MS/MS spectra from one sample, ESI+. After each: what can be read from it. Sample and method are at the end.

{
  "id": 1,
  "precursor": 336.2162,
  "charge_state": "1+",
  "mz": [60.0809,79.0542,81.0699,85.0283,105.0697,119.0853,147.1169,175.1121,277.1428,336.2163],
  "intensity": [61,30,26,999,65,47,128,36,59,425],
  "ion": ["C3H10N+","","","C4H5O2+","C8H9+","C9H11+","C11H15+","","C16H21O4+","C19H30NO4+ (precursor)"]
}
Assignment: Ion formula C19H30NO4+; adduct and structure open. Class: Fatty Acyls. tR 5.1 min.

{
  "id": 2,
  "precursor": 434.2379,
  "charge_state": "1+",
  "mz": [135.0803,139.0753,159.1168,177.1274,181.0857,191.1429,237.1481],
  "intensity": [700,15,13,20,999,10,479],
  "ion": ["C9H11O+","","","","C10H13O3+","","C14H21O3+"]
}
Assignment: Ion C20H36NO9+, likely [M+NH4]+ of C20H32O9; structure open. tR 5.2 min.

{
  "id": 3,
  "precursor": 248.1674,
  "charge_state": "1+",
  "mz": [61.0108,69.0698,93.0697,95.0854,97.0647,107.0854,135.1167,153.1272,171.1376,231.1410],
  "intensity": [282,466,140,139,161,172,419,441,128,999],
  "ion": ["C2H5S+","C5H9+","C7H9+","C7H11+","C6H9O+","C8H11+","C10H15+","C10H17O+","C10H19O2+","C12H23O2S+"]
}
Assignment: Ion formula C12H26NO2S+; adduct and structure open. tR 5.2 min.

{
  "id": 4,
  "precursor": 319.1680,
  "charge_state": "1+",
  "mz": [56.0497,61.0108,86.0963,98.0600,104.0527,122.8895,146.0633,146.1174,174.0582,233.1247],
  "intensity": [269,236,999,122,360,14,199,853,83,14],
  "ion": ["C3H6N+","C2H5S+","C5H12N+","C5H8NO+","C4H10NS+","","C6H12NOS+","C7H16NO2+","C7H12NO2S+",""]
}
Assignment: Ion C14H27N2O4S+, likely [M+H]+ of C14H26N2O4S; structure open. Class: Carboxylic acids and derivatives. tR 5.2 min.
Chance of each structure for C14H26N2O4S [M+H]+: COC(=O)C(CC(C)C)NC(=O)C(CCSC)NC(C)=O (in silico), p=0.20; none of these, p=0.80

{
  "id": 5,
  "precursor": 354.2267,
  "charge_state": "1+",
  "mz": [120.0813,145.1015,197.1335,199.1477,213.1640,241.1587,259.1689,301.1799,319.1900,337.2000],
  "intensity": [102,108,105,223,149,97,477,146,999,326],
  "ion": ["","C11H13+","","","C16H21+","C17H21O+","C17H23O2+","C19H25O3+","C19H27O4+","C19H29O5+"]
}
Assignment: Ion C19H32NO5+, likely [M+NH4]+ of C19H28O5; structure open. tR 5.3 min.
Chance of each structure for C19H28O5 [M+NH4]+: 2,3-Seco-5-androstan-17-one-2,3-dicarboxylic acid, CC12CCC3C(CCC(CC(=O)O)C3(C)CC(=O)O)C1CCC2=O, p=0.43; CC1(CCC(=O)O)C(=O)CCC2C1CCC1(C)C(C(=O)O)CCC21, p=0.10; CC12CCC3C(CC(=O)C4(O)CC(O)CCC34C)C1CC(=O)OC2, p=0.03; none of these, p=0.44

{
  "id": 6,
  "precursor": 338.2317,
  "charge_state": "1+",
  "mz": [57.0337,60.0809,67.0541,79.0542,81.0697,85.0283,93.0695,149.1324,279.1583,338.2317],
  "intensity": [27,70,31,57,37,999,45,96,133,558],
  "ion": ["","C3H10N+","","C6H7+","","C4H5O2+","C7H9+","C11H17+","C16H23O4+","C19H32NO4+ (precursor)"]
}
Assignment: [M+H]+ of CAR 12:3, C19H31NO4 (rule-based lipid annotation). The chain is known only by its carbons and double bonds. tR 5.3 min.

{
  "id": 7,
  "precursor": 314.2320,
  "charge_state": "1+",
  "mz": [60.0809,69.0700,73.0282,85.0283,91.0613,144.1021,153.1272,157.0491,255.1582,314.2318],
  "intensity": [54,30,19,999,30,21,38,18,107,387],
  "ion": ["C3H10N+","","","C4H5O2+","","","","","C14H23O4+","C17H32NO4+ (precursor)"]
}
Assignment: acylcarnitine; CAR 10:1; C17H31NO4; [M+H]+. tR 5.3 min.

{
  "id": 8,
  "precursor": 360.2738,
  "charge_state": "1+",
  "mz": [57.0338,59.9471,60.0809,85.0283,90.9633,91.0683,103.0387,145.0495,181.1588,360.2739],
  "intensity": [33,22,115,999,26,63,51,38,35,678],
  "ion": ["","","C3H10N+","C4H5O2+","","","C4H7O3+","","","C19H38NO5+ (precursor)"]
}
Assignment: CAR 12:0;O, C19H37NO5, [M+H]+; acylcarnitine by its class-specific fragments. tR 5.7 min.

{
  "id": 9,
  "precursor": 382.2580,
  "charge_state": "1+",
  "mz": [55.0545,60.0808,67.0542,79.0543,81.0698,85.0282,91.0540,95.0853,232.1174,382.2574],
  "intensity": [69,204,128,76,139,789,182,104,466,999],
  "ion": ["C4H7+","C3H10N+","C5H7+","C6H7+","C6H9+","C4H5O2+","C7H7+","C7H11+","C10H18NO5+","C21H36NO5+ (precursor)"]
}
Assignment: Level 3: CAR 14:3;O | C21H35NO5 | [M+H]+. Only the carbons, unsaturation and extra oxygens of the chain are known. tR 5.7 min.

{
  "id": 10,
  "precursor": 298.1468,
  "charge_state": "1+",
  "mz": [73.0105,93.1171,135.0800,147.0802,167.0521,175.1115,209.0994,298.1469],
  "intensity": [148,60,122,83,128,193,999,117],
  "ion": ["C3H5S+","","C9H11O+","C10H11O+","C9H11OS+","C12H15O+","C12H17OS+","C15H24NO3S+ (precursor)"]
}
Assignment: Best ion formula, uncertain: C15H24NO3S+. tR 5.9 min.

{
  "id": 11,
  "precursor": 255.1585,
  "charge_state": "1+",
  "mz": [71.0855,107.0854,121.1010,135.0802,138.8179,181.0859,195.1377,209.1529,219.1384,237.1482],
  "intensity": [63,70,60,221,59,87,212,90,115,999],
  "ion": ["C5H11+","C8H11+","C9H13+","C9H11O+","","C10H13O3+","C12H19O2+","C13H21O2+","C14H19O2+","C14H21O3+"]
}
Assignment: Ion C14H23O4+, likely [M+H]+ of C14H22O4; structure open. tR 6.0 min.

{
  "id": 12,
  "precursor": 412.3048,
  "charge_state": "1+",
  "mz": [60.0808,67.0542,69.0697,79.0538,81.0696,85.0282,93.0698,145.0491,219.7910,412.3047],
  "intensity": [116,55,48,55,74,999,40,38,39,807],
  "ion": ["C3H10N+","C5H7+","C5H9+","C6H7+","C6H9+","C4H5O2+","C7H9+","","","C23H42NO5+ (precursor)"]
}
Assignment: Fragments are those of a acylcarnitine. Mass fits CAR 16:2;O, C23H41NO5, as [M+H]+. tR 6.2 min.

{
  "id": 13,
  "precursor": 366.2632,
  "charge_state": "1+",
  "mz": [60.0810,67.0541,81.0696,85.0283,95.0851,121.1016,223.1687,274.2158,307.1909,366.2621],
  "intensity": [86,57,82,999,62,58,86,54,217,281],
  "ion": ["C3H10N+","C5H7+","C6H9+","C4H5O2+","C7H11+","C9H13+","C14H23O2+","C18H28NO+","C18H27O4+","C21H36NO4+ (precursor)"]
}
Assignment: Level 3: CAR 14:3 | C21H35NO4 | [M+H]+. tR 6.2 min.

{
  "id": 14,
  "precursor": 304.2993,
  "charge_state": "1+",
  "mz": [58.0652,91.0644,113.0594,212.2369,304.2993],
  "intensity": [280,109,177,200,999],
  "ion": ["C3H8N+","","","C14H30N+","C21H38N+ (precursor)"]
}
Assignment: Benzododecinium, CCCCCCCCCCCC[N+](C)(C)Cc1ccccc1 or a close isomer (C21H38N, [M]+). Class: Benzene and substituted derivatives. tR 6.7 min.
Chance of each structure for C21H38N [M]+: Benzododecinium, CCCCCCCCCCCC[N+](C)(C)Cc1ccccc1, p=0.96; none of these, p=0.04

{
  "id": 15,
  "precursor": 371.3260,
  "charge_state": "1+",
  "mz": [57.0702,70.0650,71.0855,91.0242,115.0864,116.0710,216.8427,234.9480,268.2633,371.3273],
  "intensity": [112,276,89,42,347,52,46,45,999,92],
  "ion": ["C4H9+","C4H8N+","C5H11+","","C5H11N2O+","C5H10NO2+","","","C17H34NO+","C21H43N2O3+ (precursor)"]
}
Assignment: Ion formula C21H43N2O3+; adduct and structure open. Class: Carboxylic acids and derivatives. tR 6.8 min.

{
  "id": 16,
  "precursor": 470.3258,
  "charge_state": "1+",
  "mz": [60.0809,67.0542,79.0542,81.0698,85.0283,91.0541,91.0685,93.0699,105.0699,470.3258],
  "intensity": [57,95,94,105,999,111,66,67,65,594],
  "ion": ["C3H10N+","C5H7+","C6H7+","C6H9+","C4H5O2+","C7H7+","","C7H9+","C8H9+","C29H44NO4+ (precursor)"]
}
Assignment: Ion formula C29H44NO4+; adduct and structure open. Class: Fatty Acyls. tR 6.9 min.

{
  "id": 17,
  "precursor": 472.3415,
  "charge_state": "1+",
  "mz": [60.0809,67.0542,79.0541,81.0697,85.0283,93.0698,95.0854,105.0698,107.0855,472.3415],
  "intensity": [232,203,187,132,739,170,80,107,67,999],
  "ion": ["C3H10N+","C5H7+","C6H7+","C6H9+","C4H5O2+","C7H9+","C7H11+","C8H9+","C8H11+","C29H46NO4+ (precursor)"]
}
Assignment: Ion formula C29H46NO4+; adduct and structure open. Class: Fatty Acyls. tR 6.9 min.

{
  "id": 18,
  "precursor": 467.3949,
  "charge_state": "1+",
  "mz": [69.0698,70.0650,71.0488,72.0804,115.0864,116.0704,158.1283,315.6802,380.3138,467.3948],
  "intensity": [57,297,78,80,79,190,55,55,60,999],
  "ion": ["C5H9+","C4H8N+","C4H7O+","C4H10N+","C5H11N2O+","C5H10NO2+","C7H16N3O+","","","C26H51N4O3+ (precursor)"]
}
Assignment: Ion C26H51N4O3+, likely [M+H]+ of C26H50N4O3; structure open. Class: Carboxylic acids and derivatives. tR 7.1 min.

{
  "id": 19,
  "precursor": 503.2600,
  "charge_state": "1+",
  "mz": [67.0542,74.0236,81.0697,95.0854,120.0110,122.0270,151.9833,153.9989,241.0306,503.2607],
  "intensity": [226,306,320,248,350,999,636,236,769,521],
  "ion": ["C5H7+","C2H4NO2+","C6H9+","C7H11+","C3H6NO2S+","C3H8NO2S+","C3H6NO2S2+","C3H8NO2S2+","","C24H43N2O5S2+ (precursor)"]
}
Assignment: Ion C24H43N2O5S2+, likely [M+H]+ of C24H42N2O5S2; structure open. Class: Carboxylic acids and derivatives. tR 7.2 min.

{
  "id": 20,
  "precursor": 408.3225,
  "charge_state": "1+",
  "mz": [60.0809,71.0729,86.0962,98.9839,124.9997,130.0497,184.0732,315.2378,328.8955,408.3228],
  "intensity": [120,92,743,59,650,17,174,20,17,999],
  "ion": ["C3H10N+","","C5H12N+","H4O4P+","C2H6O4P+","","C5H15NO4P+","","","C21H47NO4P+ (precursor)"]
}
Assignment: C21H47NO4P, seen as [M]+. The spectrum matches Miltefosine, CCCCCCCCCCCCCCCCOP(=O)(O)OCC[N+](C)(C)C (MSI level 2). The spectrum does not place double bonds or branches. (Organic nitrogen compounds > Organonitrogen compounds). tR 7.4 min.

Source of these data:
Species: Mus musculus
Acquired on: Q Exactive
Genotype: wild type
Extract: 70% methanol
Material: kidney
Title: BAAT knockout mouse metabolome
Tags: Mouse, bile acid, BAAT
Repository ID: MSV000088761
